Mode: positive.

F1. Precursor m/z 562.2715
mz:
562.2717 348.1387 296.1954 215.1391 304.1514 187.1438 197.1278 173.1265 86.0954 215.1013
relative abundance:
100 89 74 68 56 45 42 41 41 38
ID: C23H40N5O11+; most likely C23H39N5O11 as [M+H]+. No structure assigned. Likely class: Carboxylic acids and derivatives. Observed at 1.9 min.
Peak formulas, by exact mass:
  562.2717 = C23H40N5O11+ precursor
  348.1387 = C13H22N3O8+
  296.1954 = C15H26N3O3+
  215.1391 = C10H19N2O3+
  215.1013 = C9H15N2O4+
  197.1278 = C10H17N2O2+
  187.1438 = C9H19N2O2+
  86.0954 = C5H12N+

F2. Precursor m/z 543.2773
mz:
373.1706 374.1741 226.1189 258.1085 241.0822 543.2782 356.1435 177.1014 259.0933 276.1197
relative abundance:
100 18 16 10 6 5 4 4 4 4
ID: C23H39N6O9+; most likely C23H38N6O9 as [M+H]+. No structure assigned. Observed at 2.0 min.
Peak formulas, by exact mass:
  543.2782 = C23H39N6O9+ precursor
  373.1706 = C15H25N4O7+ (loss of C8H14N2O2)
  356.1435 = C15H22N3O7+ (loss of C8H17N3O2)
  258.1085 = C10H16N3O5+
  226.1189 = C10H16N3O3+
Possible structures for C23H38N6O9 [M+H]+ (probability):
  CCC(C)C(NC(=O)CN)C(=O)N1CCCC1C(=O)NC(CCC(N)=O)C(=O)NC(CCC(=O)O)C(=O)O (in silico): 0.12
  CC(C)CC(NC(=O)CN)C(=O)N1CCCC1C(=O)NC(CCC(N)=O)C(=O)NC(CCC(=O)O)C(=O)O (in silico): 0.09
  not listed: 0.79

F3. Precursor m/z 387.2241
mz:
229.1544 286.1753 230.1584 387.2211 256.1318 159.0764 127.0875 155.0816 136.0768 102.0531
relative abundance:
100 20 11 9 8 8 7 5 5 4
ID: C17H31N4O6+; most likely C17H30N4O6 as [M+H]+. No structure assigned. Likely class: Polypeptides. Observed at 2.0 min.
Peak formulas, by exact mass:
  387.2211 = C17H31N4O6+ precursor
  286.1753 = C13H24N3O4+ (loss of C4H7NO2)
  256.1318 = C16H18NO2+ (loss of CH13N3O4)
  229.1544 = C11H21N2O3+ (loss of C6H10N2O3)
  159.0764 = C6H11N2O3+
  155.0816 = C7H11N2O2+
Possible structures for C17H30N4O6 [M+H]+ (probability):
  CCC(C)C(NC(=O)C1CCCN1C(=O)CNC(=O)C(N)C(C)O)C(=O)O (in silico): 0.07
  CC(C)CC(NC(=O)C1CCCN1C(=O)CNC(=O)C(N)C(C)O)C(=O)O (in silico): 0.06
  not listed: 0.87

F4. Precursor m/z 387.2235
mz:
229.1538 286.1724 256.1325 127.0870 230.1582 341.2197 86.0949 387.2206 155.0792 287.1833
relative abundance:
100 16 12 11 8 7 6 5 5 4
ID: C17H31N4O6+; most likely C17H30N4O6 as [M+H]+. No structure assigned. Likely class: Polypeptides. Observed at 2.1 min.
Peak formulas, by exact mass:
  387.2206 = C17H31N4O6+ precursor
  341.2197 = C16H29N4O4+ (loss of CH2O2)
  256.1325 = C16H18NO2+ (loss of CH13N3O4)
  229.1538 = C11H21N2O3+ (loss of C6H10N2O3)
  127.0870 = C6H11N2O+
  86.0949 = C5H12N+
Possible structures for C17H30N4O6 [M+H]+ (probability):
  CCC(C)C(NC(=O)C1CCCN1C(=O)CNC(=O)C(N)C(C)O)C(=O)O (in silico): 0.07
  CC(C)CC(NC(=O)C1CCCN1C(=O)CNC(=O)C(N)C(C)O)C(=O)O (in silico): 0.06
  not listed: 0.87

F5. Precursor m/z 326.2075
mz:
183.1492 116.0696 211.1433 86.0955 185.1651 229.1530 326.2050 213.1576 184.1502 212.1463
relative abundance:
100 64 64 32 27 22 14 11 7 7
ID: C16H28N3O4+; most likely C16H27N3O4 as [M+H]+. No structure assigned. Observed at 2.1 min.
Peak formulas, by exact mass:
  326.2050 = C16H28N3O4+ precursor
  229.1530 = C11H21N2O3+ (loss of C5H7NO)
  213.1576 = C11H21N2O2+ (loss of C5H7NO2)
  211.1433 = C11H19N2O2+ (loss of C5H9NO2)
  185.1651 = C10H21N2O+ (loss of C6H7NO3)
  183.1492 = C10H19N2O+ (loss of C6H9NO3)
  116.0696 = C5H10NO2+
  86.0955 = C5H12N+
Possible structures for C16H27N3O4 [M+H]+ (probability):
  Pro-Ile-Pro, CCC(C)C(NC(=O)C1CCCN1)C(=O)N1CCCC1C(=O)O: 0.22
  Pro-Leu-Pro, CC(C)CC(NC(=O)C1CCCN1)C(=O)N1CCCC1C(=O)O: 0.11
  Ile-Pro-Pro, CCC(C)C(N)C(=O)N1CCCC1C(=O)N1CCCC1C(=O)O: 0.07
  not listed: 0.60

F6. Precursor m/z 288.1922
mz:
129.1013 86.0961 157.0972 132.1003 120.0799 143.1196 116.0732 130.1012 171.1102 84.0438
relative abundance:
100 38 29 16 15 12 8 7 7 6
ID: C13H26N3O4+; most likely C13H25N3O4 as [M+H]+. No structure assigned. Observed at 2.1 min.
Peak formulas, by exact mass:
  157.0972 = C7H13N2O2+ (loss of C6H13NO2)
  129.1013 = C6H13N2O+ (loss of C7H13NO3)
  120.0799 = C8H10N+ (loss of C5H16N2O4)
  86.0961 = C5H12N+
  84.0438 = C4H6NO+
Possible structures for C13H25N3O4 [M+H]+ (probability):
  Gly-Val-Leu, CC(C)CC(NC(=O)C(NC(=O)CN)C(C)C)C(=O)O: 0.16
  Gly-Leu-Val, CC(C)CC(NC(=O)CN)C(=O)NC(C(=O)O)C(C)C: 0.11
  Gly-Val-Ile, CCC(C)C(NC(=O)C(NC(=O)CN)C(C)C)C(=O)O: 0.09
  Gly-Ile-Val, CCC(C)C(NC(=O)CN)C(=O)NC(C(=O)O)C(C)C: 0.07
  not listed: 0.57

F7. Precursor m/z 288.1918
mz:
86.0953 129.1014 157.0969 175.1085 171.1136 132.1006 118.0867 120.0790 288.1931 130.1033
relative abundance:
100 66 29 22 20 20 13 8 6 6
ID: C13H26N3O4+; most likely C13H25N3O4 as [M+H]+. No structure assigned. Observed at 2.1 min.
Peak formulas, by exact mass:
  288.1931 = C13H26N3O4+ precursor
  175.1085 = C7H15N2O3+ (loss of C6H11NO)
  171.1136 = C8H15N2O2+ (loss of C5H11NO2)
  157.0969 = C7H13N2O2+ (loss of C6H13NO2)
  132.1006 = C6H14NO2+ (loss of C7H12N2O2)
  129.1014 = C6H13N2O+ (loss of C7H13NO3)
  118.0867 = C5H12NO2+ (loss of C8H14N2O2)
  86.0953 = C5H12N+
Possible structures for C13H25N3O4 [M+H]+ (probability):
  Gly-Val-Leu, CC(C)CC(NC(=O)C(NC(=O)CN)C(C)C)C(=O)O: 0.10
  Gly-Leu-Val, CC(C)CC(NC(=O)CN)C(=O)NC(C(=O)O)C(C)C: 0.08
  Leu-Gly-Val, CC(C)CC(N)C(=O)NCC(=O)NC(C(=O)O)C(C)C: 0.07
  Gly-Ile-Val, CCC(C)C(NC(=O)CN)C(=O)NC(C(=O)O)C(C)C: 0.06
  Gly-Val-Ile, CCC(C)C(NC(=O)C(NC(=O)CN)C(C)C)C(=O)O: 0.05
  not listed: 0.64

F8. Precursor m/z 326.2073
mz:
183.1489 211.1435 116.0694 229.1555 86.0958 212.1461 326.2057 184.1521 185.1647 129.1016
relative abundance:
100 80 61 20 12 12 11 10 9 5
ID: C16H28N3O4+; most likely C16H27N3O4 as [M+H]+. No structure assigned. Observed at 2.1 min.
Peak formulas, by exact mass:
  326.2057 = C16H28N3O4+ precursor
  229.1555 = C11H21N2O3+ (loss of C5H7NO)
  211.1435 = C11H19N2O2+ (loss of C5H9NO2)
  185.1647 = C10H21N2O+ (loss of C6H7NO3)
  183.1489 = C10H19N2O+ (loss of C6H9NO3)
  129.1016 = C6H13N2O+ (loss of C10H15NO3)
  116.0694 = C5H10NO2+
  86.0958 = C5H12N+
Possible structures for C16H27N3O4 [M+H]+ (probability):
  Pro-Ile-Pro, CCC(C)C(NC(=O)C1CCCN1)C(=O)N1CCCC1C(=O)O: 0.47
  Pro-Leu-Pro, CC(C)CC(NC(=O)C1CCCN1)C(=O)N1CCCC1C(=O)O: 0.14
  not listed: 0.39

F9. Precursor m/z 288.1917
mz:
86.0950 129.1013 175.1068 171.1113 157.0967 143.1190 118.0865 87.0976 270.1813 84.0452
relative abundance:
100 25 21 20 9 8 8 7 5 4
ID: C13H26N3O4+; most likely C13H25N3O4 as [M+H]+. No structure assigned. Observed at 2.1 min.
Peak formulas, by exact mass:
  270.1813 = C13H24N3O3+ (loss of H2O)
  175.1068 = C7H15N2O3+ (loss of C6H11NO)
  171.1113 = C8H15N2O2+ (loss of C5H11NO2)
  157.0967 = C7H13N2O2+ (loss of C6H13NO2)
  129.1013 = C6H13N2O+ (loss of C7H13NO3)
  118.0865 = C5H12NO2+ (loss of C8H14N2O2)
  86.0950 = C5H12N+
  84.0452 = C4H6NO+
Possible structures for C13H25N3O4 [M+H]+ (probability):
  Gly-Val-Leu, CC(C)CC(NC(=O)C(NC(=O)CN)C(C)C)C(=O)O: 0.10
  Gly-Leu-Val, CC(C)CC(NC(=O)CN)C(=O)NC(C(=O)O)C(C)C: 0.08
  Leu-Gly-Val, CC(C)CC(N)C(=O)NCC(=O)NC(C(=O)O)C(C)C: 0.07
  Gly-Ile-Val, CCC(C)C(NC(=O)CN)C(=O)NC(C(=O)O)C(C)C: 0.06
  Gly-Val-Ile, CCC(C)C(NC(=O)C(NC(=O)CN)C(C)C)C(=O)O: 0.05
  not listed: 0.64

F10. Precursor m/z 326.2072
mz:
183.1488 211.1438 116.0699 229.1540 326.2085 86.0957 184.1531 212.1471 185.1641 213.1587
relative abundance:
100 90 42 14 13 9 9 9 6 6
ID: C16H28N3O4+; most likely C16H27N3O4 as [M+H]+. No structure assigned. Observed at 2.2 min.
Peak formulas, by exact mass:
  326.2085 = C16H28N3O4+ precursor
  229.1540 = C11H21N2O3+ (loss of C5H7NO)
  213.1587 = C11H21N2O2+ (loss of C5H7NO2)
  211.1438 = C11H19N2O2+ (loss of C5H9NO2)
  185.1641 = C10H21N2O+ (loss of C6H7NO3)
  183.1488 = C10H19N2O+ (loss of C6H9NO3)
  116.0699 = C5H10NO2+
  86.0957 = C5H12N+
Possible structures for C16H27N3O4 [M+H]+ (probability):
  Pro-Ile-Pro, CCC(C)C(NC(=O)C1CCCN1)C(=O)N1CCCC1C(=O)O: 0.47
  Pro-Leu-Pro, CC(C)CC(NC(=O)C1CCCN1)C(=O)N1CCCC1C(=O)O: 0.14
  not listed: 0.39

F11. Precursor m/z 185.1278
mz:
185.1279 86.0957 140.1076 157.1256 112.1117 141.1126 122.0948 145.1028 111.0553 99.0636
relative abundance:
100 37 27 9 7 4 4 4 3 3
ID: C9H17N2O2+; most likely C9H16N2O2 as [M+H]+. No structure assigned. Observed at 2.2 min.
Peak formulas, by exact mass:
  185.1279 = C9H17N2O2+ precursor
  140.1076 = C8H14NO+ (loss of CH3NO)
  122.0948 = C8H12N+ (loss of CH5NO2)
  112.1117 = C7H14N+ (loss of C2H3NO2)
  111.0553 = C5H7N2O+ (loss of C4H10O)
  86.0957 = C5H12N+ (loss of C4H5NO2)

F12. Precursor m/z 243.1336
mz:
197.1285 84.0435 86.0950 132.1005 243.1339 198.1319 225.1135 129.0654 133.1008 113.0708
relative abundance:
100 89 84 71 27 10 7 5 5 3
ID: Ion formula C11H19N2O4+; adduct and structure open. Likely class: Carboxylic acids and derivatives. Observed at 2.3 min.
Peak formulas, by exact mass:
  243.1339 = C11H19N2O4+ precursor
  197.1285 = C10H17N2O2+ (loss of CH2O2)
  133.1008 = C10H13+ (loss of CH6N2O4)
  132.1005 = C6H14NO2+ (loss of C5H5NO2)
  129.0654 = C5H9N2O2+ (loss of C6H10O2)
  86.0950 = C5H12N+ (loss of C6H7NO4)
  84.0435 = C4H6NO+ (loss of C7H13NO3)

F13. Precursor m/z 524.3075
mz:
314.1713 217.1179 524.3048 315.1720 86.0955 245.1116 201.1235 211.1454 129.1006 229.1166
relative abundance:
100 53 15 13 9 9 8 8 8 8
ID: C25H42N5O7+; most likely C25H41N5O7 as [M+H]+. No structure assigned. Likely class: Polypeptides. Observed at 2.3 min.
Peak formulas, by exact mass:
  524.3048 = C25H42N5O7+ precursor
  314.1713 = C14H24N3O5+
  245.1116 = C10H17N2O5+
  229.1166 = C10H17N2O4+
  217.1179 = C9H17N2O4+
  201.1235 = C9H17N2O3+
  86.0955 = C5H12N+
Possible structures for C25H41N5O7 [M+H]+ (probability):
  CCC(C)C(NC(=O)C1CCCN1)C(=O)N1CCCC1C(=O)N1CCCC1C(=O)NC(C(=O)O)C(C)O (in silico): 0.16
  CC(C)CC(NC(=O)C1CCCN1)C(=O)N1CCCC1C(=O)N1CCCC1C(=O)NC(C(=O)O)C(C)O (in silico): 0.08
  not listed: 0.76

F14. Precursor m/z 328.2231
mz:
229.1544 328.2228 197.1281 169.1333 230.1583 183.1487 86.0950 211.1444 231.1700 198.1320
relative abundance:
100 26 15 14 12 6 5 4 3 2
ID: C16H30N3O4+; most likely C16H29N3O4 as [M+H]+. No structure assigned. Likely class: Carboxylic acids and derivatives. Observed at 2.3 min.
Peak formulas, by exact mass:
  328.2228 = C16H30N3O4+ precursor
  229.1544 = C11H21N2O3+ (loss of C5H9NO)
  211.1444 = C11H19N2O2+ (loss of C5H11NO2)
  197.1281 = C10H17N2O2+ (loss of C6H13NO2)
  183.1487 = C10H19N2O+ (loss of C6H11NO3)
  169.1333 = C9H17N2O+ (loss of C7H13NO3)
  86.0950 = C5H12N+
Possible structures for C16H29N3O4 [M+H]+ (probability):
  Diprotin B, CC(C)CC(NC(=O)C1CCCN1C(=O)C(N)C(C)C)C(=O)O: 0.50
  CCC(C)C(NC(=O)C1CCCN1C(=O)C(N)C(C)C)C(=O)O: 0.31
  not listed: 0.19

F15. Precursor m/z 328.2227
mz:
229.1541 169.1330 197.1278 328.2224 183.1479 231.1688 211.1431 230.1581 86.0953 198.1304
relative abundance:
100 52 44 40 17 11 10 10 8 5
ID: C16H30N3O4+; most likely C16H29N3O4 as [M+H]+. No structure assigned. Likely class: Carboxylic acids and derivatives. Observed at 2.3 min.
Peak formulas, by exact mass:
  328.2224 = C16H30N3O4+ precursor
  231.1688 = C11H23N2O3+ (loss of C5H7NO)
  229.1541 = C11H21N2O3+ (loss of C5H9NO)
  211.1431 = C11H19N2O2+ (loss of C5H11NO2)
  197.1278 = C10H17N2O2+ (loss of C6H13NO2)
  183.1479 = C10H19N2O+ (loss of C6H11NO3)
  169.1330 = C9H17N2O+ (loss of C7H13NO3)
  86.0953 = C5H12N+
Possible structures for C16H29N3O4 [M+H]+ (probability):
  Diprotin B, CC(C)CC(NC(=O)C1CCCN1C(=O)C(N)C(C)C)C(=O)O: 0.50
  CCC(C)C(NC(=O)C1CCCN1C(=O)C(N)C(C)C)C(=O)O: 0.31
  not listed: 0.19

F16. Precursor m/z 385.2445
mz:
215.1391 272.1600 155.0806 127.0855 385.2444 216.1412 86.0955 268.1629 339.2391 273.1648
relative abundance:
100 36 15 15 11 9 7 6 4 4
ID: C18H33N4O5+; most likely C18H32N4O5 as [M+H]+. No structure assigned. Likely class: Polypeptides. Observed at 2.4 min.
Peak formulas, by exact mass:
  385.2444 = C18H33N4O5+ precursor
  272.1600 = C12H22N3O4+ (loss of C6H11NO)
  268.1629 = C13H22N3O3+ (loss of C5H11NO2)
  215.1391 = C10H19N2O3+ (loss of C8H14N2O2)
  155.0806 = C7H11N2O2+
  127.0855 = C6H11N2O+
  86.0955 = C5H12N+
Possible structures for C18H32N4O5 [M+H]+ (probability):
  CCC(C)C(N)C(=O)NCC(=O)N1CCCC1C(=O)NC(C(=O)O)C(C)C (in silico): 0.11
  CC(C)CC(N)C(=O)NCC(=O)N1CCCC1C(=O)NC(C(=O)O)C(C)C (in silico): 0.11
  not listed: 0.78

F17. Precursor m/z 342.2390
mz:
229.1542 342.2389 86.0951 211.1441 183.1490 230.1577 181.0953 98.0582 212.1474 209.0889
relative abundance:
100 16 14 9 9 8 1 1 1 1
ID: [M+H]+ of C17H31N3O4: diprotin A, CCC(C)C(N)C(=O)N1CCCC1C(=O)NC(C(=O)O)C(C)CC, or an isomer much like it. Likely class: Carboxylic acids and derivatives. Observed at 2.5 min.
Peak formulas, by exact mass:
  342.2389 = C17H32N3O4+ precursor
  229.1542 = C11H21N2O3+ (loss of C6H11NO)
  211.1441 = C11H19N2O2+ (loss of C6H13NO2)
  183.1490 = C10H19N2O+ (loss of C7H13NO3)
  86.0951 = C5H12N+
Possible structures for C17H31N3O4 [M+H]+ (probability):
  diprotin A, CCC(C)C(N)C(=O)N1CCCC1C(=O)NC(C(=O)O)C(C)CC: 0.20
  Leu-Pro-Ile, CCC(C)C(NC(=O)C1CCCN1C(=O)C(N)CC(C)C)C(=O)O: 0.07
  Ile-Pro-Leu, CCC(C)C(N)C(=O)N1CCCC1C(=O)NC(CC(C)C)C(=O)O: 0.06
  Leu-Pro-Leu, CC(C)CC(N)C(=O)N1CCCC1C(=O)NC(CC(C)C)C(=O)O: 0.05
  not listed: 0.62

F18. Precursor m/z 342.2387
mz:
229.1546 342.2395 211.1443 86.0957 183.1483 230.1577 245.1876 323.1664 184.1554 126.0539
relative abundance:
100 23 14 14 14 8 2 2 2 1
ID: [M+H]+ of diprotin A (C17H31N3O4); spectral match. CCC(C)C(N)C(=O)N1CCCC1C(=O)NC(C(=O)O)C(C)CC No standard was run, so an isomer is possible. (Carboxylic acids and derivatives). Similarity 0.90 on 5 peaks. Observed at 2.5 min.
Peak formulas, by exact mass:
  342.2395 = C17H32N3O4+ precursor
  229.1546 = C11H21N2O3+ (loss of C6H11NO)
  211.1443 = C11H19N2O2+ (loss of C6H13NO2)
  183.1483 = C10H19N2O+ (loss of C7H13NO3)
  126.0539 = C6H8NO2+
  86.0957 = C5H12N+

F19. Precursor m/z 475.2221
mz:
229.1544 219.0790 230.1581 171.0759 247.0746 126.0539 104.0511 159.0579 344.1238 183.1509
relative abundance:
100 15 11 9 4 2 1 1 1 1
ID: Ion formula C20H35N4O7S+; adduct and structure open. Observed at 2.5 min.
Peak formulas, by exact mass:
  229.1544 = C11H21N2O3+
  171.0759 = C7H11N2O3+

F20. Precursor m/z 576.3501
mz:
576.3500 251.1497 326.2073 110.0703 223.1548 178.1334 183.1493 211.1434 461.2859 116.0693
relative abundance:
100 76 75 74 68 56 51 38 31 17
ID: C28H46N7O6+; most likely C28H45N7O6 as [M+H]+. No structure assigned. Likely class: Polypeptides. Observed at 2.5 min.
Peak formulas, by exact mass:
  576.3500 = C28H46N7O6+ precursor
  211.1434 = C11H19N2O2+
  183.1493 = C10H19N2O+
  178.1334 = C10H16N3+
  116.0693 = C5H10NO2+
  110.0703 = C5H8N3+
Possible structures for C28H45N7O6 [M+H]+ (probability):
  CC(C)CC(NC(=O)C1CCCN1C(=O)C(CC(C)C)NC(=O)C(N)Cc1cnc[nH]1)C(=O)N1CCCC1C(=O)O: 0.13
  CCC(C)C(NC(=O)C1CCCN1C(=O)C(NC(=O)C(N)Cc1cnc[nH]1)C(C)CC)C(=O)N1CCCC1C(=O)O (in silico): 0.04
  CCC(C)C(NC(=O)C(N)Cc1cnc[nH]1)C(=O)N1CCCC1C(=O)NC(CC(C)C)C(=O)N1CCCC1C(=O)O (in silico): 0.03
  not listed: 0.80

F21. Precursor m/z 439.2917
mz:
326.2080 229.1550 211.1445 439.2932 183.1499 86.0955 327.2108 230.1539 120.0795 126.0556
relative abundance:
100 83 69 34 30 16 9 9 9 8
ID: C22H39N4O5+; most likely C22H38N4O5 as [M+H]+. No structure assigned. Likely class: Polypeptides. Observed at 2.6 min.
Peak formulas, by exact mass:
  439.2932 = C22H39N4O5+ precursor
  230.1539 = C15H20NO+
  229.1550 = C11H21N2O3+
  211.1445 = C11H19N2O2+
  183.1499 = C10H19N2O+
  126.0556 = C6H8NO2+
  120.0795 = C8H10N+
  86.0955 = C5H12N+
Possible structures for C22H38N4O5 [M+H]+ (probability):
  CC(C)CC(N)C(=O)N1CCCC1C(=O)N1CCCC1C(=O)NC(CC(C)C)C(=O)O: 0.09
  CCC(C)C(N)C(=O)N1CCCC1C(=O)N1CCCC1C(=O)NC(CC(C)C)C(=O)O (in silico): 0.07
  CCC(C)C(NC(=O)C1CCCN1C(=O)C1CCCN1C(=O)C(N)CC(C)C)C(=O)O (in silico): 0.04
  CCC(C)C(N)C(=O)N1CCCC1C(=O)N1CCCC1C(=O)NC(C(=O)O)C(C)CC (in silico): 0.04
  not listed: 0.76

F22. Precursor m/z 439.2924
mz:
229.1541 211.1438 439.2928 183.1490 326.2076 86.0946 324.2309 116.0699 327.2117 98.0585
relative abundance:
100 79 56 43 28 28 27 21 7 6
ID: C22H39N4O5+; most likely C22H38N4O5 as [M+H]+. No structure assigned. Likely class: Polypeptides. Observed at 2.6 min.
Peak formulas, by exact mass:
  439.2928 = C22H39N4O5+ precursor
  326.2076 = C16H28N3O4+ (loss of C6H11NO)
  229.1541 = C11H21N2O3+
  211.1438 = C11H19N2O2+
  183.1490 = C10H19N2O+
  116.0699 = C5H10NO2+
Possible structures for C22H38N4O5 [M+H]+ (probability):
  CCC(C)C(N)C(=O)N1CCCC1C(=O)NC(CC(C)C)C(=O)N1CCCC1C(=O)O (in silico): 0.07
  CC(C)CC(N)C(=O)N1CCCC1C(=O)NC(CC(C)C)C(=O)N1CCCC1C(=O)O (in silico): 0.06
  CCC(C)C(NC(=O)C1CCCN1C(=O)C(N)CC(C)C)C(=O)N1CCCC1C(=O)O (in silico): 0.04
  not listed: 0.83

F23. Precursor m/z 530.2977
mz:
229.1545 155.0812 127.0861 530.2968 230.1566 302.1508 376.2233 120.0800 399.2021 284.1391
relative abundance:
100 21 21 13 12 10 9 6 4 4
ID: C27H40N5O6+; most likely C27H39N5O6 as [M+H]+. No structure assigned. Likely class: Polypeptides. Observed at 2.7 min.
Peak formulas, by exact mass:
  530.2968 = C27H40N5O6+ precursor
  399.2021 = C21H27N4O4+ (loss of C6H13NO2)
  284.1391 = C16H18N3O2+
  229.1545 = C11H21N2O3+
  155.0812 = C7H11N2O2+
  127.0861 = C6H11N2O+
  120.0800 = C8H10N+
Possible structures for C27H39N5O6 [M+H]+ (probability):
  CCC(C)C(NC(=O)C1CCCN1C(=O)C(Cc1ccccc1)NC(=O)C1CCCN1C(=O)CN)C(=O)O: 0.49
  CC(C)CC(NC(=O)C1CCCN1C(=O)C(Cc1ccccc1)NC(=O)C1CCCN1C(=O)CN)C(=O)O: 0.21
  not listed: 0.30

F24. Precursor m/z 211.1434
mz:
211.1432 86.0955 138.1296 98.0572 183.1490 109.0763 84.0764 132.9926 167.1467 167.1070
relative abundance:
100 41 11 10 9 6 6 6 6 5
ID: Ion formula C11H19N2O2+; adduct and structure open. Observed at 3.0 min.
Peak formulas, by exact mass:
  211.1432 = C11H19N2O2+ precursor
  183.1490 = C10H19N2O+ (loss of CO)
  167.1070 = C10H15O2+ (loss of CH4N2)
  109.0763 = C6H9N2+ (loss of C5H10O2)
  86.0955 = C5H12N+ (loss of C6H7NO2)
Possible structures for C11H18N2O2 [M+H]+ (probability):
  Cyclo(proline-leucine), CC(C)CC1NC(=O)C2CCCN2C1=O: 0.10
  CCCCC1NC(=O)C2CCCN2C1=O: 0.10
  not listed: 0.80

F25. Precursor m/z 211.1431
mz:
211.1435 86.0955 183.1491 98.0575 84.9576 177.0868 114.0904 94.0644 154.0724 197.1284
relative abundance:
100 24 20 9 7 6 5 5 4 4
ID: Ion formula C11H19N2O2+; adduct and structure open. Likely class: Carboxylic acids and derivatives. Observed at 3.1 min.
Peak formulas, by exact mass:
  211.1435 = C11H19N2O2+ precursor
  197.1284 = C10H17N2O2+ (loss of CH2)
  183.1491 = C10H19N2O+ (loss of CO)
  154.0724 = C7H10N2O2+•
  114.0904 = C6H12NO+ (loss of C5H7NO)
  94.0644 = C6H8N+ (loss of C5H11NO2)
  86.0955 = C5H12N+ (loss of C6H7NO2)
Possible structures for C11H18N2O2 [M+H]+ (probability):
  Cyclo(proline-leucine), CC(C)CC1NC(=O)C2CCCN2C1=O: 0.17
  CCCCC1NC(=O)C2CCCN2C1=O: 0.04
  not listed: 0.79

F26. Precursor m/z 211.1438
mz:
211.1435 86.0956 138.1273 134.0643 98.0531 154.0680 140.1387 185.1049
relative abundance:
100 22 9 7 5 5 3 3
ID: C11H19N2O2+; most likely C11H18N2O2 as [M+H]+. No structure assigned. Observed at 4.2 min.
Peak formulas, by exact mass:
  211.1435 = C11H19N2O2+ precursor
  138.1273 = C9H16N+ (loss of C2H3NO2)
  86.0956 = C5H12N+ (loss of C6H7NO2)
Possible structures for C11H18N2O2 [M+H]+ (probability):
  Cyclo(proline-leucine), CC(C)CC1NC(=O)C2CCCN2C1=O: 0.26
  not listed: 0.74

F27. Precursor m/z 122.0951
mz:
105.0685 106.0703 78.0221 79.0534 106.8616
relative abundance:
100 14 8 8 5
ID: Ion formula C8H12N+; adduct and structure open. Likely class: Benzene and substituted derivatives. Observed at 4.3 min.
Peak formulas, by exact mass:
  105.0685 = C8H9+ (loss of NH3)
  79.0534 = C6H7+ (loss of C2H5N)

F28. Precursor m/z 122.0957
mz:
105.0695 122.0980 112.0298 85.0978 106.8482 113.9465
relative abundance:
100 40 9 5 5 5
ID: Ion formula C8H12N+; adduct and structure open. Observed at 4.5 min.
Peak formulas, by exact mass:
  105.0695 = C8H9+ (loss of NH3)

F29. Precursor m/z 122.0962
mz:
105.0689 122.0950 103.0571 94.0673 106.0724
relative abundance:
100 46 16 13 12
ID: Ion formula C8H12N+; adduct and structure open. Likely class: Benzene and substituted derivatives. Observed at 4.5 min.
Peak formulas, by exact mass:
  122.0950 = C8H12N+ precursor
  105.0689 = C8H9+ (loss of NH3)

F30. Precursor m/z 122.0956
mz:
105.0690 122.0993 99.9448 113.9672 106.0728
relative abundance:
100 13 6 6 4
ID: Ion formula C8H12N+; adduct and structure open. Likely class: Benzene and substituted derivatives. Observed at 4.7 min.
Peak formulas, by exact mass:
  105.0690 = C8H9+ (loss of NH3)

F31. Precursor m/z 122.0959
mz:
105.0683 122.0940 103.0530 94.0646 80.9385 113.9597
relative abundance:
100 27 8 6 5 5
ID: Ion formula C8H12N+; adduct and structure open. Likely class: Benzene and substituted derivatives. Observed at 4.7 min.
Peak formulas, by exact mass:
  105.0683 = C8H9+ (loss of NH3)
  94.0646 = C6H8N+ (loss of C2H4)

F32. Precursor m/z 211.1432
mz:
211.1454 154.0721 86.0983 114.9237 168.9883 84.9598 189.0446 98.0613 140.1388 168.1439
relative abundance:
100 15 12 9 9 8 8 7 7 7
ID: Unknown. Observed at 5.0 min.

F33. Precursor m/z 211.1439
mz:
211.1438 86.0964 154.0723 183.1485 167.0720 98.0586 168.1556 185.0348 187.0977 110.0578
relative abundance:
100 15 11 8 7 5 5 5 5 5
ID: Ion formula C11H19N2O2+; adduct and structure open. Observed at 5.4 min.
Peak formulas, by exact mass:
  211.1438 = C11H19N2O2+ precursor
  183.1485 = C10H19N2O+ (loss of CO)
  154.0723 = C7H10N2O2+•
  98.0586 = C5H8NO+ (loss of C6H11NO)
  86.0964 = C5H12N+ (loss of C6H7NO2)
Possible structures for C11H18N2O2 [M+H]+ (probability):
  Cyclo(proline-leucine), CC(C)CC1NC(=O)C2CCCN2C1=O: 0.10
  CCCCC1NC(=O)C2CCCN2C1=O: 0.05
  not listed: 0.85

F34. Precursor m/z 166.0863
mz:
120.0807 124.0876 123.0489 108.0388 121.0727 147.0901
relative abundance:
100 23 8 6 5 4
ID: C9H12NO2+; most likely C9H11NO2 as [M+H]+. No structure assigned. Observed at 6.9 min.
Peak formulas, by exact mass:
  120.0807 = C8H10N+ (loss of CH2O2)
Possible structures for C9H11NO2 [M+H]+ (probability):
  Phenylalanine, NC(Cc1ccccc1)C(=O)O: 0.32
  not listed: 0.68

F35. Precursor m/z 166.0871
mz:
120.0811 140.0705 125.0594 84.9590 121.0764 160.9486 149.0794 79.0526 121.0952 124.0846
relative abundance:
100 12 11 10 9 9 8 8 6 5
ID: C9H12NO2+; most likely C9H11NO2 as [M+H]+. No structure assigned. Observed at 7.5 min.
Peak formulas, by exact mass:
  140.0705 = C7H10NO2+ (loss of C2H2)
  125.0594 = C7H9O2+ (loss of C2H3N)
  120.0811 = C8H10N+ (loss of CH2O2)
Possible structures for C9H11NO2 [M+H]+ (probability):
  Phenylalanine, NC(Cc1ccccc1)C(=O)O: 0.15
  not listed: 0.85

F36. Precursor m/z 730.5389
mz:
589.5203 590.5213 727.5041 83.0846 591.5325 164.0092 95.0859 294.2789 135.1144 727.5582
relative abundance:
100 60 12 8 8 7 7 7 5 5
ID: Level 3: PE 35:2 | C40H76NO8P | [M+H]+. Only the total of carbons and double bonds is known. Observed at 8.1 min.
Peak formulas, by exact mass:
  591.5325 = C38H71O4+ (loss of C2H6NO4P)
  590.5213 = C34H73NO4P+ (loss of C6H4O4)
  589.5203 = C38H69O4+ (loss of C2H8NO4P)
  294.2789 = C19H36NO+
  164.0092 = C4H7NO4P+
  95.0859 = C7H11+
  83.0846 = C6H11+

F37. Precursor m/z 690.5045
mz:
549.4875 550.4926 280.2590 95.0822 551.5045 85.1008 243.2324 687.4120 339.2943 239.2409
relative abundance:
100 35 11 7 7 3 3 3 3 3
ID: phosphatidylethanolamine; PE 32:1; C37H72NO8P; [M+H]+. Observed at 8.5 min.
Peak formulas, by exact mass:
  551.5045 = C35H67O4+ (loss of C2H6NO4P)
  549.4875 = C35H65O4+ (loss of C2H8NO4P)

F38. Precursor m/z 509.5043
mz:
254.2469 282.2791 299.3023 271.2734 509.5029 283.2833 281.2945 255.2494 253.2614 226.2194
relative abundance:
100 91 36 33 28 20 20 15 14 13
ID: C32H65N2O2+; most likely C32H64N2O2 as [M+H]+. No structure assigned. Likely class: Fatty Acyls. Observed at 9.3 min.
Peak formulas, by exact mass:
  509.5029 = C32H65N2O2+ precursor
  282.2791 = C18H36NO+
  281.2945 = C18H37N2+
  271.2734 = C16H35N2O+
  254.2469 = C16H32NO+
  253.2614 = C16H33N2+
Possible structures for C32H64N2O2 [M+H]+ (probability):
  N-[2-(tetradecanoylamino)ethyl]hexadecanamide, CCCCCCCCCCCCCCCC(=O)NCCNC(=O)CCCCCCCCCCCCC: 0.50
  not listed: 0.50

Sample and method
Source given for the study: Homo sapiens
Mass spectrometer: maXis
Material: culture supernatant
Setting: aerobic
Medium: brain heart infusion broth
Extract: SPE, 100% methanol elution
Strain: Escherichia coli MS 198-1
Method: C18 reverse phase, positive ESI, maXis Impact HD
Title: HMP cultures full set
Tags: bacteria, cultures, gut
